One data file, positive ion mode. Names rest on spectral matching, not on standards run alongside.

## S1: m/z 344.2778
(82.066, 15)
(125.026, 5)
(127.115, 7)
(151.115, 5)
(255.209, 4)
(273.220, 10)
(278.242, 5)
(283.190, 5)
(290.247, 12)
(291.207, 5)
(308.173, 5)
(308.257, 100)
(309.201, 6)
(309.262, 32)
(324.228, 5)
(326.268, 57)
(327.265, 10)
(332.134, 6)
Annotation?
Fragment formulas: 326.268 C19H36NO3+, 308.257 C19H34NO2+. The ion is C19H38NO4+. RT 250 s.

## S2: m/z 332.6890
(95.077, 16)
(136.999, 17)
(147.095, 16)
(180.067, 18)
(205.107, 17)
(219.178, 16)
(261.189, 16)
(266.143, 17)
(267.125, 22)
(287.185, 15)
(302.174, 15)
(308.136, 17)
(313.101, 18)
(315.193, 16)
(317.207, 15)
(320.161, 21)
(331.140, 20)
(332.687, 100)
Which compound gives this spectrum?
No annotation. RT 253 s.

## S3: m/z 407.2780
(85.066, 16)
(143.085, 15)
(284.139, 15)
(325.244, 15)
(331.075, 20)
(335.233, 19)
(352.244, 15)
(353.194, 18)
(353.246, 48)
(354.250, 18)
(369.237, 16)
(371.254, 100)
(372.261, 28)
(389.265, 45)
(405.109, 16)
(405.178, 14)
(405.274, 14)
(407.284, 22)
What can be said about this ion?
The ion is C24H39O5+. RT 258 s.

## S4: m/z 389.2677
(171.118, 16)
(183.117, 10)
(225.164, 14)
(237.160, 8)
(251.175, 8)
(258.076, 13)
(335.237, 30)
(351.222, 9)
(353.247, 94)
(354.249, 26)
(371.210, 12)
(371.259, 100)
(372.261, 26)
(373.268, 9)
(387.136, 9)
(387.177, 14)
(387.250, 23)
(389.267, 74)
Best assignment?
The ion is C24H37O4+. Likely class: Steroids and steroid derivatives. RT 258 s.
Chance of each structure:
  3beta-Hydroxy-11-oxo-5beta-chol-8-en-24-oic Acid, CC(CCC(=O)O)C1CCC2C3=C(C(=O)CC21C)C1(C)CCC(O)CC1CC3 as [M+H]+, p=4%
  3,12-Diketocholanic acid, CC(CCC(=O)O)C1CCC2C3CCC4CC(=O)CCC4(C)C3CC(=O)C12C as [M+H]+, p=4%
  3beta,7alpha,12alpha-Trihydroxychol-5-en-24-oic Acid, CC(CCC(=O)O)C1CCC2C3C(O)C=C4CC(O)CCC4(C)C3CC(O)C12C as [M+H-H2O]+, p=3%
  none of these, p=89%

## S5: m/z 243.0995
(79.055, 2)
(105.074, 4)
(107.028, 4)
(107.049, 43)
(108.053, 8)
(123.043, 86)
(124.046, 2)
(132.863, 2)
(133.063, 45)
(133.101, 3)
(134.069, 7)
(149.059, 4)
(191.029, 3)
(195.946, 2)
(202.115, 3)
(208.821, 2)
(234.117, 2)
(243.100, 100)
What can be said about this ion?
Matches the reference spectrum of Equol. Formula C15H14O3, ion [M+H]+, structure Oc1ccc(C2COc3cc(O)ccc3C2)cc1. Belongs to Phenylpropanoids and polyketides / Isoflavonoids. RT 264 s.

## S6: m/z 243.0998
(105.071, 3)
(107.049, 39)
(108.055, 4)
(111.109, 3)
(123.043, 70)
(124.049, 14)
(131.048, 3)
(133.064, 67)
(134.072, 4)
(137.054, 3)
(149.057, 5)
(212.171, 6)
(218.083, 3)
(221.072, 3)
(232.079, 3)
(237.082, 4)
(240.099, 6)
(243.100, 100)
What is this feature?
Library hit: Equol; C15H14O3; [M+H]+; Oc1ccc(C2COc3cc(O)ccc3C2)cc1. Compound class: Isoflavonoids. RT 265 s.

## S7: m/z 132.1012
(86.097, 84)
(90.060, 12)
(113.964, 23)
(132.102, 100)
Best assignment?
C6H14NO2+; most likely C6H13NO2 as [M+H]+. No structure assigned. Likely class: Carboxylic acids and derivatives. RT 266 s.
Chance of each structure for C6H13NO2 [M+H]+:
  Isoleucine, CCC(C)C(N)C(=O)O, p=30%
  Leucine, CC(C)CC(N)C(=O)O, p=5%
  none of these, p=65%

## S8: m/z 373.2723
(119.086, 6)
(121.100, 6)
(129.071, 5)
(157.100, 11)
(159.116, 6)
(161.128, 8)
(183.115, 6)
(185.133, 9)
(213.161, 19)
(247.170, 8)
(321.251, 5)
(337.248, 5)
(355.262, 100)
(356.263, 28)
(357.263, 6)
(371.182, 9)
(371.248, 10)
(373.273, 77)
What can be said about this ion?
The ion is C24H37O3+. Likely class: Steroids and steroid derivatives. RT 269 s.

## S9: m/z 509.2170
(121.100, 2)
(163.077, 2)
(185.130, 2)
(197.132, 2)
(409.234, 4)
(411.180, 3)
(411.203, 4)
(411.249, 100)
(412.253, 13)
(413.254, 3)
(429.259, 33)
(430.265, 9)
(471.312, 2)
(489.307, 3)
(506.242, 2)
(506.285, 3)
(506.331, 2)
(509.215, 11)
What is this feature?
Assigned ions: 429.259 C24H38NaO5+, 411.249 C24H36NaO4+. C24H38NaO8S+; most likely C24H38O8S as [M+Na]+. No structure assigned. Likely class: Steroids and steroid derivatives. RT 279 s.
Chance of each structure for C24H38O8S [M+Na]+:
  CC(CCC(=O)O)C1CCC2C3C(O)CC4CC(OS(=O)(=O)O)CCC4(C)C3CC(=O)C12C (in silico), p=13%
  CC(CCC(=O)O)C1CCC2C3C(OS(=O)(=O)O)CC4CC(=O)CCC4(C)C3CC(O)C12C, p=13%
  CC(CCC(=O)O)C1CCC2C3C(=O)CC4CC(O)CCC4(C)C3CC(OS(=O)(=O)O)C12C (in silico), p=3%
  none of these, p=71%

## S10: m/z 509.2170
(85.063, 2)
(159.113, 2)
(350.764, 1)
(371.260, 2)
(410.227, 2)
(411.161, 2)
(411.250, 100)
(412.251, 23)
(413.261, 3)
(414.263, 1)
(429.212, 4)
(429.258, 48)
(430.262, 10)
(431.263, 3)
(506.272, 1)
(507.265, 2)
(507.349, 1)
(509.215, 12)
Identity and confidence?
C24H38NaO8S+; most likely C24H38O8S as [M+Na]+. No structure assigned. Likely class: Steroids and steroid derivatives. RT 280 s.
Chance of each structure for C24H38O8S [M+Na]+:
  CC(CCC(=O)O)C1CCC2C3C(O)CC4CC(OS(=O)(=O)O)CCC4(C)C3CC(=O)C12C (in silico), p=13%
  CC(CCC(=O)O)C1CCC2C3C(OS(=O)(=O)O)CC4CC(=O)CCC4(C)C3CC(O)C12C, p=13%
  CC(CCC(=O)O)C1CCC2C3C(=O)CC4CC(O)CCC4(C)C3CC(OS(=O)(=O)O)C12C (in silico), p=3%
  none of these, p=71%

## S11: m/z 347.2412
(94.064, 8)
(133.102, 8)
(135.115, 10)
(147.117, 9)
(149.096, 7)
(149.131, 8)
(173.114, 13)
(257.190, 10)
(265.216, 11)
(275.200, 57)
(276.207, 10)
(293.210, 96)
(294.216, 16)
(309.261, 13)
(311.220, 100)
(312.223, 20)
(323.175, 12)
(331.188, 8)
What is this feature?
Fragment formulas: 311.220 C18H31O4+, 293.210 C18H29O3+, 275.200 C18H27O2+, 265.216 C17H29O2+. C18H35O6+; most likely C18H34O6 as [M+H]+. No structure assigned. Likely class: Fatty Acyls. RT 284 s.
Chance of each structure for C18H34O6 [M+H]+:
  Phloionic acid, O=C(O)CCCCCCCC(O)C(O)CCCCCCCC(=O)O, p=46%
  13-(2,3-dihydroxycyclopentyl)-6,7-dihydroxytridecanoic acid, O=C(O)CCCCC(O)C(O)CCCCCCC1CCC(O)C1O, p=3%
  none of these, p=51%

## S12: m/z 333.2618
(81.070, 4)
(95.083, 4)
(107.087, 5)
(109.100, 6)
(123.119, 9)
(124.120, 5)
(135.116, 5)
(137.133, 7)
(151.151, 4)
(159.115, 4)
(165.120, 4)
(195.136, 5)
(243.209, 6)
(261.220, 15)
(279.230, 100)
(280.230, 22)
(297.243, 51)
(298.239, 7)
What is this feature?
C18H37O5+; most likely C18H36O5 as [M+H]+. No structure assigned. Likely class: Fatty Acyls. RT 291 s.

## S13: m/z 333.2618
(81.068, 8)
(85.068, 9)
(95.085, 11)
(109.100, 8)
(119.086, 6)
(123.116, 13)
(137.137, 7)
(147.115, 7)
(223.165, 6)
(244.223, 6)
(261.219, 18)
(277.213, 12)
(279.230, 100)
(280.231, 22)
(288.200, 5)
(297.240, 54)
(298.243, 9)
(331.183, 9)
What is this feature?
C18H37O5+; most likely C18H36O5 as [M+H]+. No structure assigned. Likely class: Fatty Acyls. RT 292 s.

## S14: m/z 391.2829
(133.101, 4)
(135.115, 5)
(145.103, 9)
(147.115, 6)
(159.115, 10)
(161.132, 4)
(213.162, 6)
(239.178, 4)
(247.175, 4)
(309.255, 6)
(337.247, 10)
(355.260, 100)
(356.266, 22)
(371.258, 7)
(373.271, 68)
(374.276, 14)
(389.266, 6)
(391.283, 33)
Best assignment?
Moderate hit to cholic acid, CC(CCC(=O)O)C1CCC2C3C(O)CC4CC(O)CCC4(C)C3CC(O)C12C; C24H40O5 as [M+H-H2O]+. The formula is firmer than the structure. (Lipids and lipid-like molecules / Steroids and steroid derivatives). RT 294 s.

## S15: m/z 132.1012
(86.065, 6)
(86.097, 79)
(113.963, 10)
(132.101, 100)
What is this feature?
C6H14NO2+; most likely C6H13NO2 as [M+H]+. No structure assigned. Likely class: Carboxylic acids and derivatives. RT 296 s.
Chance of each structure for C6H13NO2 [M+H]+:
  Isoleucine, CCC(C)C(N)C(=O)O, p=30%
  Leucine, CC(C)CC(N)C(=O)O, p=5%
  none of these, p=65%

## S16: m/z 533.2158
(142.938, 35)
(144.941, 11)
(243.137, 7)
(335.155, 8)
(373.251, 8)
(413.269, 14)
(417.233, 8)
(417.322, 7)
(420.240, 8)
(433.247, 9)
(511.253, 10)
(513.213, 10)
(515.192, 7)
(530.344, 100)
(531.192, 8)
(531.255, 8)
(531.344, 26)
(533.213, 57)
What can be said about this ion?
Unknown. RT 297 s.

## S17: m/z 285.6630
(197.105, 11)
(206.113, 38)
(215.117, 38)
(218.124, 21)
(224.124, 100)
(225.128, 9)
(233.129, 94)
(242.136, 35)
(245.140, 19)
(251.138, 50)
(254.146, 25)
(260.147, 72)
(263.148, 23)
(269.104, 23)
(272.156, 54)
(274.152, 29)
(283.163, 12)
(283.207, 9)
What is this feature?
Unassigned. RT 304 s.

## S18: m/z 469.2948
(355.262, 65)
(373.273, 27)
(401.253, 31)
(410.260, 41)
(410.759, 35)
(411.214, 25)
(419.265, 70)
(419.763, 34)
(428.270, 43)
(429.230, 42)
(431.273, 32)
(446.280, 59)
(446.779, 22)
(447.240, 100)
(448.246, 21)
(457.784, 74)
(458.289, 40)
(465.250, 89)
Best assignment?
No annotation. RT 304 s.

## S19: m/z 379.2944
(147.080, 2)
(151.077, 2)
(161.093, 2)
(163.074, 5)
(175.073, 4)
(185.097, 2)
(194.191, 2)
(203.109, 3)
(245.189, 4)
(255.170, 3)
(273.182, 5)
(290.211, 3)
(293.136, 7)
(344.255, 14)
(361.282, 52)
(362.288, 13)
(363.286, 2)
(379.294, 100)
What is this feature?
C22H39N2O3+; most likely C22H38N2O3 as [M+H]+. No structure assigned. RT 308 s.

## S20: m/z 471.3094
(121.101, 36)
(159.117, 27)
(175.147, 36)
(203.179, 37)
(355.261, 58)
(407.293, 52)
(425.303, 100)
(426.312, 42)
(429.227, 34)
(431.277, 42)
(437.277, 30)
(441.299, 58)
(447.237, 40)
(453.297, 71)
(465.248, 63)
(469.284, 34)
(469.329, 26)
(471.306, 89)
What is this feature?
The ion is C29H43O5+. RT 313 s.

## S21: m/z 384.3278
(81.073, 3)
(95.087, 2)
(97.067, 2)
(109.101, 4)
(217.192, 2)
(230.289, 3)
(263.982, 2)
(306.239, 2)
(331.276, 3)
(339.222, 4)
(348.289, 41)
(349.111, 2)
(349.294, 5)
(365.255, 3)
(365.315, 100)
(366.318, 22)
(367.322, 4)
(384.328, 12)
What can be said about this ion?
Not annotated. RT 314 s.

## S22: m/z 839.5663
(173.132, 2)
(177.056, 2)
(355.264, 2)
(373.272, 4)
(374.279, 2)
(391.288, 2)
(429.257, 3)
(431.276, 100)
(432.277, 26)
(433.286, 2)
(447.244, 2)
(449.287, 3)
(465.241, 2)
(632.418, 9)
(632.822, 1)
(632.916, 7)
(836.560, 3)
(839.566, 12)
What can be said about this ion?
The ion is C48H80NaO10+. Likely class: Steroids and steroid derivatives. RT 321 s.

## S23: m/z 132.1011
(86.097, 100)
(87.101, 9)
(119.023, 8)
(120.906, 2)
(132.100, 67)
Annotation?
C6H14NO2+; most likely C6H13NO2 as [M+H]+. No structure assigned. Likely class: Carboxylic acids and derivatives. RT 328 s.
Chance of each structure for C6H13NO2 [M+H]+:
  Leucine, CC(C)CC(N)C(=O)O, p=30%
  none of these, p=70%

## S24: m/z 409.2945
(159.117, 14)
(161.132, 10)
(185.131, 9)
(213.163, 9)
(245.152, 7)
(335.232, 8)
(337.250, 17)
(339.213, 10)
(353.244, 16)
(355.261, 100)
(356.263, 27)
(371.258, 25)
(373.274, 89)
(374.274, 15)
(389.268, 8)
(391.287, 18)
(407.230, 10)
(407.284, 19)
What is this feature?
Assigned ions: 391.287 C24H39O4+, 373.274 C24H37O3+, 355.261 C24H35O2+, 337.250 C24H33O+. [M+H]+ of C24H40O5. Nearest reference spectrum Muricholic acid, CC(CCC(=O)O)C1CCC2C3C(O)C(O)C4CC(O)CCC4(C)C3CCC12C; the fit is partial, so an isomer is as likely. The isomer cholic acid (CC(CCC(=O)O)C1CCC2C3C(O)CC4CC(O)CCC4(C)C3CC(O)C12C) fits about as well. (Lipids and lipid-like molecules / Steroids and steroid derivatives). RT 331 s.

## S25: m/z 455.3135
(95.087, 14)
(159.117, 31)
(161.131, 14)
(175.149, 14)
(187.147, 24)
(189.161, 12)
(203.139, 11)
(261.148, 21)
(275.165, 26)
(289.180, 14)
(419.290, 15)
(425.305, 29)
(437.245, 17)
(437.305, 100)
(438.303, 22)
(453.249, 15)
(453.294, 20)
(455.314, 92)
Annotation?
Main product ions: 437.305 C29H41O3+, 159.117 C12H15+. The ion is C29H43O4+. RT 335 s.

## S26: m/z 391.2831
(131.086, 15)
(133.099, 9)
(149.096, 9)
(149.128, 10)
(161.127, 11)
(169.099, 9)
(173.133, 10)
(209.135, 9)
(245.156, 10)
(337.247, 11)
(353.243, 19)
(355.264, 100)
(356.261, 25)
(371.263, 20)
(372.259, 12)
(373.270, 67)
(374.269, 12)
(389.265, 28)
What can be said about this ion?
Peaks explained: 373.270 C24H37O3+, 355.264 C24H35O2+, 131.086 C10H11+. The ion is C24H39O4+. RT 340 s.

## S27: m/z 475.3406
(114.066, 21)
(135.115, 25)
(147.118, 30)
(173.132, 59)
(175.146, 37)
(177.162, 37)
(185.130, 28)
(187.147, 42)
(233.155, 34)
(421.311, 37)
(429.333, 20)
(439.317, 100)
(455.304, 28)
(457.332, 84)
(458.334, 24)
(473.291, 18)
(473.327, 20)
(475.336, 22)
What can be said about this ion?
C29H47O5+; most likely C29H46O5 as [M+H]+. No structure assigned. RT 341 s.

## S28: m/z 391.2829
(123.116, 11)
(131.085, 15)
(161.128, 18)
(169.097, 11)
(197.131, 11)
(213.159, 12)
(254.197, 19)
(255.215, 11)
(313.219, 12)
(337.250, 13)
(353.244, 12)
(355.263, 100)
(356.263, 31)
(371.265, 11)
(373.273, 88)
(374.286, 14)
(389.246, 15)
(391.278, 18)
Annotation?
The ion is C24H39O4+. RT 344 s.

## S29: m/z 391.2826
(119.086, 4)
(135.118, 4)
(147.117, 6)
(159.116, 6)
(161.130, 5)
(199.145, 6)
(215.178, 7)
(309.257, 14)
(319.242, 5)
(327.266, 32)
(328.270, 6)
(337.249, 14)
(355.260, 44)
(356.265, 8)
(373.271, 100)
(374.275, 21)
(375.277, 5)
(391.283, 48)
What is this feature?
[M+H]+ of C24H38O4. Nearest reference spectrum 12-Ketolithocholic acid, CC(CCC(=O)O)C1CCC2C3CCC4CC(O)CCC4(C)C3CC(=O)C12C; the fit is partial, so an isomer is as likely. Alternative with the same formula: 3a,7k-chenodeoxy-cholic-acid (CC(CCC(=O)O)C1CCC2C3C(=O)CC4CC(O)CCC4(C)C3CCC12C). (Lipids and lipid-like molecules / Steroids and steroid derivatives). RT 359 s.

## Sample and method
Sample origin: Mus musculus
MS platform: maXis
Preparation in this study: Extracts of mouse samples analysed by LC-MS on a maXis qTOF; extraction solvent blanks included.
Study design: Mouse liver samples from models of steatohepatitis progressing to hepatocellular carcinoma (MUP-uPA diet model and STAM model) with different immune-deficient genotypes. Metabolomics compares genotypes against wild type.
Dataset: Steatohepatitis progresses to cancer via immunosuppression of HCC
Keywords: HCC, NAFLD, NASH
Repository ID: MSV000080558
